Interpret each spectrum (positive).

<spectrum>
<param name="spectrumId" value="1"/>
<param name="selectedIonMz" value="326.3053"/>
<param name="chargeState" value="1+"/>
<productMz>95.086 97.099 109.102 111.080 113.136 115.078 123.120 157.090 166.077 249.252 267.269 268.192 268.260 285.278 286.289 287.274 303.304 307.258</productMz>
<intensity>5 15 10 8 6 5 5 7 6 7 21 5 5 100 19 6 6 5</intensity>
<label>"C7H11+" "C7H13+" "C8H13+" "C7H11O+" "" "" "" "" "" "" "C18H35O+ (C2H5NO lost)" "" "" "C18H37O2+ (C2H3N lost)" "" "" "" ""</label>
</spectrum>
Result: The ion is C20H40NO2+. RT = 7.2 min

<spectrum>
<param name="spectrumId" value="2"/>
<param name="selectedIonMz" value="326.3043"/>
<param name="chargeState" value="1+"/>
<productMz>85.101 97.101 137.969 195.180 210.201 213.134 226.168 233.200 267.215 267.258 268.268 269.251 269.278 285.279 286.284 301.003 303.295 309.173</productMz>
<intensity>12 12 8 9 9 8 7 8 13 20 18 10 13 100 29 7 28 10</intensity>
<label>"C6H13+" "C7H13+" "" "" "" "" "" "" "" "" "" "" "" "C18H37O2+ (C2H3N lost)" "" "" "" ""</label>
</spectrum>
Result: The ion is C20H40NO2+. RT = 6.7 min

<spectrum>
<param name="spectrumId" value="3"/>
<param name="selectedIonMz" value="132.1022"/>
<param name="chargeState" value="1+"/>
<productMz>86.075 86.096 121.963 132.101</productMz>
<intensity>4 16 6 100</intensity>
<label>"" "C5H12N+ (CH2O2 lost)" "" "precursor"</label>
</spectrum>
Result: C6H14NO2+; most likely C6H13NO2 as [M+H]+. No structure assigned. RT = 7.9 min.
Structure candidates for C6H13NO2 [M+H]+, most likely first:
- Isoleucine, CCC(C)C(N)C(=O)O: 26%
- Leucine, CC(C)CC(N)C(=O)O: 6%
- other: 68%

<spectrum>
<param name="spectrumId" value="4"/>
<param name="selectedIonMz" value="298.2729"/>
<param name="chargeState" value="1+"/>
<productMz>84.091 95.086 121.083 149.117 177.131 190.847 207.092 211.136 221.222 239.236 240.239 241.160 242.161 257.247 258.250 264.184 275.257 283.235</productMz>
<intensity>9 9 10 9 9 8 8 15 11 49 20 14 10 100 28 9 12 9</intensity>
<label>"" "C7H11+" "" "" "" "" "" "" "" "C16H31O+ (C2H5NO lost)" "" "" "" "C16H33O2+ (C2H3N lost)" "" "" "" ""</label>
</spectrum>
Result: The ion is C18H36NO2+. RT = 6.2 min

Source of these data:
Instrument: maXis
Study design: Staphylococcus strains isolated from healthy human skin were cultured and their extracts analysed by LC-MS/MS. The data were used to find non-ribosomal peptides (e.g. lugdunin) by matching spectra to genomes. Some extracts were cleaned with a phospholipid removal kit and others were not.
Run details: run type: blank
Data set: Staphylococcus healthy skin isolates
Repository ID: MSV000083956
